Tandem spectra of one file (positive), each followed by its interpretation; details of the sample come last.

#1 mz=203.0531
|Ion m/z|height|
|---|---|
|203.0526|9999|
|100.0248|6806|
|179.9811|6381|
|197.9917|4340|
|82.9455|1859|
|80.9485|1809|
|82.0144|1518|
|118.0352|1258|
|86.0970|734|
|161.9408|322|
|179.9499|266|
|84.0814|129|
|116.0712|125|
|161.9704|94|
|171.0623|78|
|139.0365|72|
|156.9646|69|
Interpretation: No confident match or formula. Retention time: 0.7 min.

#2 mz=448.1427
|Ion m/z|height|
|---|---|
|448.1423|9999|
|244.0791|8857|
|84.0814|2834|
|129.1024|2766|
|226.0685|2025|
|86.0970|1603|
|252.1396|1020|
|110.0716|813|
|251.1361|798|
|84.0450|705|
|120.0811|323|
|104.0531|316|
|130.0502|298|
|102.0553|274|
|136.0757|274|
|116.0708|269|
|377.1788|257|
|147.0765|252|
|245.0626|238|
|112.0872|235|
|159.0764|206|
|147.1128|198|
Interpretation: Ion C16H27NNaO12+, likely [M+Na]+ of C16H27NO12; structure open. Retention time: 0.9 min.
Peak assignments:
448.1423 precursor
244.0791 C8H15NNaO6+
226.0685 C8H13NNaO5+
86.0970 C5H12N+
84.0814 C5H10N+
84.0450 C4H6NO+

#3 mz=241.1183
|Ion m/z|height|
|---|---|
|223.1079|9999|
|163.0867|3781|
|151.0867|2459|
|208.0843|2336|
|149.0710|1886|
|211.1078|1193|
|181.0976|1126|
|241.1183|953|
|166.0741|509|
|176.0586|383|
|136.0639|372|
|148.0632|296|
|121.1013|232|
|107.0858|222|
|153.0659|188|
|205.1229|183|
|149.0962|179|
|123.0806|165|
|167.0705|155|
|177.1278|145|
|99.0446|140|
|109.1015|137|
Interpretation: Ion C11H17N2O4+, likely [M+H]+ of C11H16N2O4; structure open. Retention time: 0.5 min.
Peak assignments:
241.1183 precursor
223.1079 C11H15N2O3+ (loss of H2O)
211.1078 C10H15N2O3+ (loss of CH2O)
208.0843 C10H12N2O3+•
181.0976 C9H13N2O2+ (loss of C2H4O2)
163.0867 C9H11N2O+ (loss of C2H6O3)
151.0867 C8H11N2O+ (loss of C3H6O3)
149.0710 C8H9N2O+ (loss of C3H8O3)

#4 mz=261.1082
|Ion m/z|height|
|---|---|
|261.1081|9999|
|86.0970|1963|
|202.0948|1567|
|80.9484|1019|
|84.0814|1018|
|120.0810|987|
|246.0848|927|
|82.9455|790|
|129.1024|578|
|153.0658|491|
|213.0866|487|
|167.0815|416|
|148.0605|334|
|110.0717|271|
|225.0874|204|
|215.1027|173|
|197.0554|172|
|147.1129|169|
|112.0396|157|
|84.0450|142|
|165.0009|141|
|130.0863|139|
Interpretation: Ion C10H17N2O6+, likely [M+H]+ of C10H16N2O6; structure open. Likely class: Carboxylic acids and derivatives. Retention time: 0.9 min.
Ranked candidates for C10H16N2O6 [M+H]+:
COC1=C(N)CC(O)(CO)C(O)C1=NCC(=O)O (in silico), p=7%
COC1=C(N)C(O)C(O)(CO)CC1=NCC(=O)O (in silico), p=3%
other, p=90%
Peak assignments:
261.1081 precursor
246.0848 C9H14N2O6+•
225.0874 C10H13N2O4+ (loss of 2 H2O)
215.1027 C9H15N2O4+ (loss of CH2O2)
213.0866 C9H13N2O4+ (loss of CH4O2)
197.0554 C8H9N2O4+ (loss of C2H8O2)
167.0815 C8H11N2O2+ (loss of C2H6O4)
153.0658 C7H9N2O2+
148.0605 C5H10NO4+
147.1129 C6H15N2O2+
130.0863 C6H12NO2+
112.0396 C5H6NO2+
86.0970 C5H12N+
84.0814 C5H10N+
84.0450 C4H6NO+

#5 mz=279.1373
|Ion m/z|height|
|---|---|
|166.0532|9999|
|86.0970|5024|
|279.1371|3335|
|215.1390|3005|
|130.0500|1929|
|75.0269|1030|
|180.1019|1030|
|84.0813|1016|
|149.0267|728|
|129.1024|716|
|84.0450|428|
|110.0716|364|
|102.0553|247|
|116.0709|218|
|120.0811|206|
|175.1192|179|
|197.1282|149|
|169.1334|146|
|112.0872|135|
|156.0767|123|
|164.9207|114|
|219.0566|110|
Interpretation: Ion C11H23N2O4S+, likely [M+H]+ of C11H22N2O4S; structure open. Likely class: Carboxylic acids and derivatives. Retention time: 0.9 min.
Ranked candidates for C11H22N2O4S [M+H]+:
Ile-Met(O), CCC(C)C(N)C(=O)NC(CC[S+](C)[O-])C(=O)O, p=39%
CC(C)CC(N)C(=O)NC(CCS(C)=O)C(=O)O, p=18%
other, p=43%
Peak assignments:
279.1371 precursor
215.1390 C10H19N2O3+ (loss of CH4OS)
180.1019 C10H14NO2+ (loss of CH9NO2S)
166.0532 C5H12NO3S+
149.0267 C5H9O3S+
130.0500 C5H8NO3+
86.0970 C5H12N+
84.0813 C5H10N+
84.0450 C4H6NO+
75.0269 C3H7S+

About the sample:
Source given for the study: Lingulodinium
Instrument: Q Exactive
Study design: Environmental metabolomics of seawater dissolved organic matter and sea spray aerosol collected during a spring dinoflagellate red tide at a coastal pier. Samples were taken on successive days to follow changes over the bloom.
Sample metadata: material: seawater dissolved organic matter (PPL extracted); method: positive mode; setting: coastal pier, red tide bloom
Project: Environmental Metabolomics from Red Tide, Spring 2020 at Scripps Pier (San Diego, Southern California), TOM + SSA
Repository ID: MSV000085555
